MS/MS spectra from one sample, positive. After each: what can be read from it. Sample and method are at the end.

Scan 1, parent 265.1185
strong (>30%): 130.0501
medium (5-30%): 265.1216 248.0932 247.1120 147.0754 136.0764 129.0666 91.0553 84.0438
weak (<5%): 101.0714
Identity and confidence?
Level 2: Phenylacetylglutamine | C13H16N2O4 | [M+H]+ | NC(=O)CCC(NC(=O)Cc1ccccc1)C(=O)O. tR 2.5 min.
Peak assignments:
84.0438 C4H6NO+ (C9H11NO3 lost)
101.0714 C4H9N2O+ (C9H8O3 lost)
129.0666 C5H9N2O2+ (C8H8O2 lost)
130.0501 C5H8NO3+ (piece *C(CCC(N)=O)C(=O)O)
136.0764 C8H10NO+ (piece *NC(=O)Cc1ccccc1)
265.1216 precursor

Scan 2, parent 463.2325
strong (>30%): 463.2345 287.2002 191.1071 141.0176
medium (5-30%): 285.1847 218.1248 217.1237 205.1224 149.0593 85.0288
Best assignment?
Composition C25H35O8+; not identified further. Estimated probability 0.98. tR 6.4 min.
Peak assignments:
85.0288 C4H5O2+
141.0176 C6H5O4+
149.0593 C9H9O2+
191.1071 C12H15O2+
205.1224 C13H17O2+
285.1847 C19H25O2+ (C6H10O6 lost)
287.2002 C19H27O2+ (C6H8O6 lost)
463.2345 precursor

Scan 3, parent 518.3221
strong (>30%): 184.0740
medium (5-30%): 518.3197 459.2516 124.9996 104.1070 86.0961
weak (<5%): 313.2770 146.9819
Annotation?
Composition C24H50NNaO7P+; not identified further. Estimated probability 1.00. tR 8.0 min.
Peak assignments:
86.0961 C5H12N+
104.1070 C5H14NO+
146.9819 C2H5NaO4P+
518.3197 precursor

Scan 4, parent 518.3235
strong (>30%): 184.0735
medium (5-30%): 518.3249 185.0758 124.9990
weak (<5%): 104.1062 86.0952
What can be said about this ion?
LPC 18:3, C26H48NO7P, [M+H]+; lysophosphatidylcholine by its class-specific fragments. The chain is known only by its carbons and double bonds. tR 7.0 min.
Peak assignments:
124.9990 C2H6O4P+
184.0735 C5H15NO4P+
518.3249 precursor

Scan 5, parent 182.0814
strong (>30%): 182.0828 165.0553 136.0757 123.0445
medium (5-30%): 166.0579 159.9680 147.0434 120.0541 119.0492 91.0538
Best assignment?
Putatively Tyrosine (C9H11NO3, [M+H]+): c1cc(CC(N)C(=O)O)ccc1O. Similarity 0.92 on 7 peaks. tR 0.6 min.
Peak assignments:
91.0538 C7H7+ (C2H5NO3 lost)
119.0492 C8H7O+ (CH5NO2 lost)
123.0445 C7H7O2+ (C2H5NO lost)
136.0757 C8H10NO+ (CH2O2 lost)
147.0434 C9H7O2+ (H2O + NH3 lost)
165.0553 C9H9O3+ (NH3 lost)
182.0828 precursor

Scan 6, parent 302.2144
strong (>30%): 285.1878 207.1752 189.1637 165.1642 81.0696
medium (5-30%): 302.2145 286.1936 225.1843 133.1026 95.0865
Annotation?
Composition C16H32NO2S+; not identified further. Estimated probability 0.97. tR 6.2 min.
Peak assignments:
81.0696 C6H9+
95.0865 C7H11+
165.1642 C12H21+ (C4H11NO2S lost)
189.1637 C14H21+ (C2H11NO2S lost)
207.1752 C14H23O+ (C2H9NOS lost)
225.1843 C14H25O2+ (C2H7NS lost)
285.1878 C16H29O2S+ (NH3 lost)
302.2145 precursor

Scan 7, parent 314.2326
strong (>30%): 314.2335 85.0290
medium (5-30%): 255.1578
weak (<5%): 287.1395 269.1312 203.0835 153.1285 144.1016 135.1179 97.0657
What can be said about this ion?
[M+H]+ of CAR 10:1, C17H31NO4 (rule-based lipid annotation). tR 5.1 min.
Peak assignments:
85.0290 C4H5O2+
97.0657 C6H9O+
144.1016 C7H14NO2+ (C10H18O2 lost)
153.1285 C10H17O+ (C7H15NO3 lost)
314.2335 precursor

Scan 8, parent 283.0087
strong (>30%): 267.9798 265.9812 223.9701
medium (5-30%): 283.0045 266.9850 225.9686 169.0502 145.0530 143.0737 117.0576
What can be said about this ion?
C11H12BrN2O2+; most likely C11H11BrN2O2 as [M+H]+. No structure assigned. Class: Indoles and derivatives. Estimated probability 0.93. tR 3.0 min.
Peak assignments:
117.0576 C8H7N+•
143.0737 C10H9N+•
145.0530 C9H7NO+•
223.9701 C9H7BrNO+ (C2H5NO lost)
265.9812 C11H9BrNO2+ (NH3 lost)
Structure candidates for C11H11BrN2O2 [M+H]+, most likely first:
5-Bromo-tryptophan, NC(Cc1c[nH]c2ccc(Br)cc12)C(=O)O (16%)
2-amino-3-(6-bromo-1H-indol-3-yl)propanoic acid, NC(Cc1c[nH]c2cc(Br)ccc12)C(=O)O (16%)
none of these (68%)

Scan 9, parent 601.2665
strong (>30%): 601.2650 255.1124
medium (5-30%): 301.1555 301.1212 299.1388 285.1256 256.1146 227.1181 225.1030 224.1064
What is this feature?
C33H37N4O7+; most likely C33H36N4O7 as [M+H]+. No structure assigned. Class: Tetrapyrroles and derivatives. Estimated probability 0.93. tR 4.0 min.
Peak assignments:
224.1064 C15H14NO+
225.1030 C14H13N2O+
227.1181 C14H15N2O+
255.1124 C15H15N2O2+
285.1256 C19H15N3+•
299.1388 C17H19N2O3+
301.1212 C19H15N3O+•
301.1555 C17H21N2O3+
601.2650 precursor

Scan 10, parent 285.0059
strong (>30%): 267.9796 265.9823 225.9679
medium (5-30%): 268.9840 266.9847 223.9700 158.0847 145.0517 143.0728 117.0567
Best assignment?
Not annotated. tR 3.0 min.

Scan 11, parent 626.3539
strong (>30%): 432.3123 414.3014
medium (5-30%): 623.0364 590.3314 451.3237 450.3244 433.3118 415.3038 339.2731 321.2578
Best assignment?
C32H52NO11+; most likely C32H51NO11 as [M+H]+. No structure assigned. Estimated probability 0.93. tR 5.5 min.
Peak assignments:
321.2578 C24H33+
414.3014 C26H40NO3+
432.3123 C26H42NO4+ (C6H10O7 lost)
433.3118 C30H41O2+ (C2H11NO9 lost)
590.3314 C32H48NO9+ (2 H2O lost)
Structure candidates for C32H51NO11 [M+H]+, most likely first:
Glycochenodeoxycholic acid 3-glucuronide, CC(CCC(=O)NCC(=O)O)C1CCC2C3C(O)CC4CC(OC5OC(C(=O)O)C(O)C(O)C5O)CCC4(C)C3CCC12C (14%)
CC(CCC(=O)NCC(=O)O)C1CCC2C3CCC4CC(OC5OC(C(=O)O)C(O)C(O)C5O)CCC4(C)C3CC(O)C12C (in silico) (8%)
none of these (78%)

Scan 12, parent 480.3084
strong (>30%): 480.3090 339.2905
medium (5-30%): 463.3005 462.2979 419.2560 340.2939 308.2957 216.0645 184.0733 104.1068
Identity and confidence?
Composition C23H47NO7P+; not identified further. Estimated probability 1.00. tR 8.0 min.
Peak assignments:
104.1068 C5H14NO+
184.0733 C5H15NO4P+
308.2957 C20H38NO+ (C3H9O6P lost)
339.2905 C21H39O3+ (C2H8NO4P lost)
419.2560 C21H40O6P+ (C2H7NO lost)
462.2979 C23H45NO6P+ (H2O lost)
480.3090 precursor

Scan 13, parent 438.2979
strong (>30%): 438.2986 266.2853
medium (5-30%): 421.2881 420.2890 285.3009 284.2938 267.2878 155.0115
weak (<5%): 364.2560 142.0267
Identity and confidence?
C21H45NO6P+; most likely C21H44NO6P as [M+H]+. No structure assigned. Class: Glycerophospholipids. Estimated probability 0.96. tR 8.0 min.
Peak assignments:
142.0267 C2H9NO4P+
155.0115 C3H8O5P+
266.2853 C18H36N+ (C3H9O6P lost)
420.2890 C21H43NO5P+ (H2O lost)
438.2986 precursor

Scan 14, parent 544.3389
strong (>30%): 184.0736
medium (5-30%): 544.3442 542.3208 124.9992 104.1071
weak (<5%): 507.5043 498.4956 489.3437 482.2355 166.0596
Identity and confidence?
LPC 20:4, C28H50NO7P, [M+H]+; lysophosphatidylcholine by its class-specific fragments. tR 7.3 min.
Peak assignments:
104.1071 C5H14NO+
124.9992 C2H6O4P+
184.0736 C5H15NO4P+
544.3442 precursor

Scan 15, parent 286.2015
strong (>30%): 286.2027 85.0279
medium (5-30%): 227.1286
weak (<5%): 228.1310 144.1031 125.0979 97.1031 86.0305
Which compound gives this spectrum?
CAR 8:1, C15H27NO4, [M+H]+ (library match). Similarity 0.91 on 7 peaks. tR 3.8 min.
Peak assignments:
85.0279 C4H5O2+
227.1286 C12H19O4+ (C3H9N lost)
286.2027 precursor

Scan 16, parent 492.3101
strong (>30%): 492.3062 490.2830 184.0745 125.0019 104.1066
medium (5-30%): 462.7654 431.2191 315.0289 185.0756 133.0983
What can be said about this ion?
Fragments are those of a lysophosphatidylcholine. Mass fits LPC 16:2, C24H46NO7P, as [M+H]+. tR 7.1 min.
Peak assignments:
104.1066 C5H14NO+
184.0745 C5H15NO4P+
492.3062 precursor

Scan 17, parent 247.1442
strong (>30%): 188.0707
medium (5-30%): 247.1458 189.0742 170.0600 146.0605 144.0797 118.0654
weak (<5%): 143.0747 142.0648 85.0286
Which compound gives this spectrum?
Composition C14H19N2O2+; not identified further. Estimated probability 1.00. tR 2.2 min.
Peak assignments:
85.0286 C4H5O2+ (C10H14N2 lost)
118.0654 C8H8N+ (C6H11NO2 lost)
146.0605 C9H8NO+ (C5H11NO lost)
170.0600 C11H8NO+ (C3H11NO lost)
188.0707 C11H10NO2+ (C3H9N lost)
247.1458 precursor

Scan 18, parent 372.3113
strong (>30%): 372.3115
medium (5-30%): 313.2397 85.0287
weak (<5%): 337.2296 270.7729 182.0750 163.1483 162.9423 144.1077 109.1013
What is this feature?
Composition C21H42NO4+; not identified further. Estimated probability 0.97. tR 7.3 min.
Peak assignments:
85.0287 C4H5O2+
109.1013 C8H13+
163.1483 C12H19+
372.3115 precursor

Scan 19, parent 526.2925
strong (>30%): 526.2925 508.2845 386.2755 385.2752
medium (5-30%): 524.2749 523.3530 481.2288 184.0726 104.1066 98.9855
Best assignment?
Composition C27H45NO7P+; not identified further. Estimated probability 1.00. tR 7.5 min.
Peak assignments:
104.1066 C5H14NO+
184.0726 C5H15NO4P+
385.2752 C25H37O3+ (C2H8NO4P lost)
508.2845 C27H43NO6P+ (H2O lost)
526.2925 precursor

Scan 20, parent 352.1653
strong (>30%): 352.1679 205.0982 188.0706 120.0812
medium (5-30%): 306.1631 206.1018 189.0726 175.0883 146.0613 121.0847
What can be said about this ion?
[M+H]+ of H-phe-trp-oh (C20H21N3O3); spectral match. NC(Cc1ccccc1)C(=O)NC(Cc1c[nH]c2ccccc12)C(=O)O A positional isomer or stereoisomer could give the same spectrum. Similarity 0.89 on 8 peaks. tR 3.4 min.
Peak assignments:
120.0812 C8H10N+ phenylalanine immonium
188.0706 C11H10NO2+ (piece *C(Cc1c[nH]c2ccccc12)C(=O)O)
205.0982 C11H13N2O2+ (piece *NC(Cc1c[nH]c2ccccc12)C(=O)O)
352.1679 precursor

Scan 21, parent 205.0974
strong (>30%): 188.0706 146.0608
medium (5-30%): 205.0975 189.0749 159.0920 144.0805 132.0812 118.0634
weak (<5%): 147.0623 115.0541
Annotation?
[M+H]+ of Tryptophan (C11H12N2O2); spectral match. NC(Cc1c[nH]c2ccccc12)C(=O)O The spectrum does not separate it from O=C(O)CNCc1c[nH]c2ccccc12. tR 1.2 min.
Peak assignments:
115.0541 C9H7+ (C2H6N2O2 lost)
132.0812 C9H10N+ (C2H3NO2 lost)
144.0805 C10H10N+ (CH3NO2 lost)
146.0608 C9H8NO+ (C2H5NO lost)
159.0920 C10H11N2+ (CH2O2 lost)
188.0706 C11H10NO2+ (NH3 lost)
205.0975 precursor

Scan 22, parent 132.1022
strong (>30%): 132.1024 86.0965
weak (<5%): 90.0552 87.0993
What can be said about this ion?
C6H14NO2+; most likely C6H13NO2 as [M+H]+. No structure assigned. Class: Carboxylic acids and derivatives. Estimated probability 0.99. tR 0.3 min.
Peak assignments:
86.0965 C5H12N+ (CH2O2 lost)
90.0552 C3H8NO2+ (C3H6 lost)
132.1024 precursor
Structure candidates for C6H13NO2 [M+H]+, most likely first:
2-(propylamino)propanoic acid, CCCNC(C)C(=O)O (10%)
Leucine, CC(C)CC(N)C(=O)O (9%)
none of these (81%)

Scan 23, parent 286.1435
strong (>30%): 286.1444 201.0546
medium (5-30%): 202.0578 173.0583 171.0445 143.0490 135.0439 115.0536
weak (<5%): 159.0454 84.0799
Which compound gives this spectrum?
Piperine, C17H19NO3, [M+H]+, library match (level 2). SMILES O=C(C=CC=Cc1ccc2c(c1)OCO2)N1CCCCC1 Regioisomers cannot be ruled out by MS2. tR 6.4 min.
Peak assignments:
84.0799 C5H10N+ tetrahydropyridinium (piperidine type)
115.0536 C9H7+ (C8H13NO3 lost)
135.0439 C8H7O2+ (C9H13NO lost)
143.0490 C10H7O+ (C7H13NO2 lost)
171.0445 C11H7O2+ (C6H13NO lost)
201.0546 C12H9O3+ (piece *C(=O)C=CC=Cc1ccc2c(c1)OCO2)
286.1444 precursor

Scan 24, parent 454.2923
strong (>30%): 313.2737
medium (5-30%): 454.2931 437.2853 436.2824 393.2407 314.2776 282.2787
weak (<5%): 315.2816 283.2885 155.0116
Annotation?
LPE 16:0, C21H44NO7P, [M+H]+; lysophosphatidylethanolamine by its class-specific fragments. The spectrum gives chain length, not branching or attachment site. tR 7.7 min.
Peak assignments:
282.2787 C18H36NO+ (C3H9O6P lost)
313.2737 C19H37O3+ (C2H8NO4P lost)
393.2407 C19H38O6P+ (C2H7NO lost)
436.2824 C21H43NO6P+ (H2O lost)
454.2931 precursor

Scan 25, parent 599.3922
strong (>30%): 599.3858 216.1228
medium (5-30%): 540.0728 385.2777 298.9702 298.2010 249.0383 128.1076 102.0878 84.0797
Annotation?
Not annotated. tR 2.9 min.

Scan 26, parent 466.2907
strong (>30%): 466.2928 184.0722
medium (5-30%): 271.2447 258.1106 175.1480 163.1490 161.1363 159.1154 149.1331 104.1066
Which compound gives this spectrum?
[M+H]+ of LPC 14:1, C22H44NO7P (rule-based lipid annotation). Double-bond position and branching are not determined. tR 6.5 min.
Peak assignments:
104.1066 C5H14NO+
149.1331 C11H17+
163.1490 C12H19+
175.1480 C13H19+
258.1106 C8H21NO6P+
466.2928 precursor

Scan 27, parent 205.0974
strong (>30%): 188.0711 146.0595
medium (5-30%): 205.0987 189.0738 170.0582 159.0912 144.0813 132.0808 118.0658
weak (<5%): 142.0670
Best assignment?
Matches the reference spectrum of Tryptophan. Formula C11H12N2O2, ion [M+H]+, structure NC(Cc1c[nH]c2ccccc12)C(=O)O. The isomer O=C(O)CNCc1c[nH]c2ccccc12 fits about as well. tR 0.7 min.
Peak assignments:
118.0658 C8H8N+ (C3H5NO2 lost)
132.0808 C9H10N+ (C2H3NO2 lost)
144.0813 C10H10N+ (CH3NO2 lost)
146.0595 C9H8NO+ (C2H5NO lost)
159.0912 C10H11N2+ (CH2O2 lost)
188.0711 C11H10NO2+ (NH3 lost)
205.0987 precursor

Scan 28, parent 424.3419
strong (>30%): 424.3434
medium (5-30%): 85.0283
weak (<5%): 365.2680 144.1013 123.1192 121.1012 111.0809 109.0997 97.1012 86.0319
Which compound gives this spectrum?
Fragments are those of a acylcarnitine. Mass fits CAR 18:2, C25H45NO4, as [M+H]+. The chain is known only by its carbons and double bonds. tR 7.9 min.
Peak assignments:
85.0283 C4H5O2+
144.1013 C7H14NO2+
365.2680 C22H37O4+ (C3H9N lost)
424.3434 precursor

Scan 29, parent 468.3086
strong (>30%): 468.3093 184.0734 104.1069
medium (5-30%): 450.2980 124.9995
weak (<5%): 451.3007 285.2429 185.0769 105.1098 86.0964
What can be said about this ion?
Fragments are those of a lysophosphatidylcholine. Mass fits LPC 14:0, C22H46NO7P, as [M+H]+. The spectrum gives chain length, not branching or attachment site. tR 7.0 min.
Peak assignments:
86.0964 C5H12N+
104.1069 C5H14NO+
124.9995 C2H6O4P+
184.0734 C5H15NO4P+
285.2429 C17H33O3+ (C5H14NO4P lost)
450.2980 C22H45NO6P+ (H2O lost)
468.3093 precursor

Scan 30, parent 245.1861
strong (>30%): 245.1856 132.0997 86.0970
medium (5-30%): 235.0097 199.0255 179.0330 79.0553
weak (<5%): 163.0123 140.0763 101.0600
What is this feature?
C12H25N2O3+; most likely C12H24N2O3 as [M+H]+. No structure assigned. Estimated probability 0.91. tR 2.6 min.
Peak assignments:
79.0553 C6H7+ (C6H18N2O3 lost)
86.0970 C5H12N+ (C7H13NO3 lost)
101.0600 C5H9O2+ (C7H16N2O lost)
Structure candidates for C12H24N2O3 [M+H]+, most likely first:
Leucylleucine, CC(C)CC(N)C(=O)NC(CC(C)C)C(=O)O (22%)
H-Leu-Ile-OH, CCC(C)C(NC(=O)C(N)CC(C)C)C(=O)O (9%)
H-Ile-Leu-OH, CCC(C)C(N)C(=O)NC(CC(C)C)C(=O)O (3%)
none of these (66%)

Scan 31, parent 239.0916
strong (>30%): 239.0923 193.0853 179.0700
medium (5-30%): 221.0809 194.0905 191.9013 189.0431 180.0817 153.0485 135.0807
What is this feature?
C12H15O5+; most likely C12H14O5 as [M+H]+. No structure assigned. Estimated probability 0.92. tR 3.3 min.
Peak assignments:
135.0807 C9H11O+ (C3H4O4 lost)
179.0700 C10H11O3+ (C2H4O2 lost)
193.0853 C11H13O3+ (CH2O2 lost)
221.0809 C12H13O4+ (H2O lost)
239.0923 precursor
Structure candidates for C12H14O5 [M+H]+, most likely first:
3-carboxy-4-methyl-5-propylene-2-furanpropanoic acid, CC=Cc1oc(CCC(=O)O)c(C(=O)O)c1C (14%)
3,4-dimethyl-5-carboxyethyl-2-furanacrylic acid, Cc1c(C=CC(=O)O)oc(CCC(=O)O)c1C (4%)
none of these (82%)

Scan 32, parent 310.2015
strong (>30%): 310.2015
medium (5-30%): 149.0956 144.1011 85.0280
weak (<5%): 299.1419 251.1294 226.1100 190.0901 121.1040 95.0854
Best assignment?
[M+H]+ of CAR 10:3, C17H27NO4 (rule-based lipid annotation). Double-bond position and branching are not determined. tR 4.4 min.
Peak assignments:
85.0280 C4H5O2+
95.0854 C7H11+
144.1011 C7H14NO2+ (C10H14O2 lost)
149.0956 C10H13O+ (C7H15NO3 lost)
310.2015 precursor

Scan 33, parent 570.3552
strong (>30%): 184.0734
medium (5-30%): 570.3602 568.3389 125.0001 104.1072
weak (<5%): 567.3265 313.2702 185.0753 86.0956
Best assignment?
Level 3: LPC 22:5 | C30H52NO7P | [M+H]+. tR 7.7 min.
Peak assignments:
104.1072 C5H14NO+
125.0001 C2H6O4P+
184.0734 C5H15NO4P+
570.3602 precursor

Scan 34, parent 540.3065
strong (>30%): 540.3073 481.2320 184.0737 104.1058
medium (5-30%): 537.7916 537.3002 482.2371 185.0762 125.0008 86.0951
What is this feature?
Composition C26H48NNaO7P+; not identified further. This ion alone may not settle the call. Estimated probability 0.97. tR 7.1 min.
Peak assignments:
481.2320 C23H39NaO7P+ (C3H9N lost)
540.3073 precursor

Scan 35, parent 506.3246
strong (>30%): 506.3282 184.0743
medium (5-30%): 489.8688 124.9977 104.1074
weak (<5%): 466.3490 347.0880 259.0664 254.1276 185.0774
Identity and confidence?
Lipid: LPC 17:2 (C25H48NO7P, [M+H]+). The chain is known only by its carbons and double bonds. tR 7.2 min.
Peak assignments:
104.1074 C5H14NO+
184.0743 C5H15NO4P+
506.3282 precursor

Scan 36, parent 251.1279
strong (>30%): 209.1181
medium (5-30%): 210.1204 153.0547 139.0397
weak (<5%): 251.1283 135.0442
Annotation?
Composition C14H19O4+; not identified further. Estimated probability 1.00. tR 6.3 min.
Peak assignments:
135.0442 C8H7O2+ (C6H12O2 lost)
139.0397 C7H7O3+ (C7H12O lost)
153.0547 C8H9O3+ (C6H10O lost)
209.1181 C12H17O3+ (C2H2O lost)
251.1283 precursor
Structure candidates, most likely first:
CCCCCc1oc(CCC(=O)O)c(C(=O)O)c1C as [M+H-H2O]+ (12%)
(7-methoxy-2,2-dimethyl-3,4-dihydrochromen-6-yl) acetate, COc1cc2c(cc1OC(C)=O)CCC(C)(C)O2 as [M+H]+ (10%)
none of these (78%)

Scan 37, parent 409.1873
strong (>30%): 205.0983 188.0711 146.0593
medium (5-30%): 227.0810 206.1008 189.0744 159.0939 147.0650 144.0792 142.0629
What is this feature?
Composition C22H25N4O4+; not identified further. Estimated probability 1.00. tR 1.9 min.
Peak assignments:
188.0711 C11H10NO2+
205.0983 C11H13N2O2+
227.0810 C13H11N2O2+ (C9H14N2O2 lost)

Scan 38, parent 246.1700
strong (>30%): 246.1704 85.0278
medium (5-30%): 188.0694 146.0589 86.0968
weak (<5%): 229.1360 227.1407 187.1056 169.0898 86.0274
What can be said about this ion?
Composition C12H24NO4+; not identified further. Estimated probability 0.98. tR 2.4 min.
Peak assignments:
85.0278 C4H5O2+ (C8H19NO2 lost)
86.0968 C5H12N+ (C7H12O4 lost)
246.1704 precursor

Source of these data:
Source: Homo sapiens
Instrument: maXis 4G
Study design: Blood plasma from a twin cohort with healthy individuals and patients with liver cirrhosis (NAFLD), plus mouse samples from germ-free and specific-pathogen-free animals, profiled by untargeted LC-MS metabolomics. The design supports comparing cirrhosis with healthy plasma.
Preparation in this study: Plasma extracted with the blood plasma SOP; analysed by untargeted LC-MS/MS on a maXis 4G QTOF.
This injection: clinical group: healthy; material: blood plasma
Project: Nobel twin study blood plasma
MassIVE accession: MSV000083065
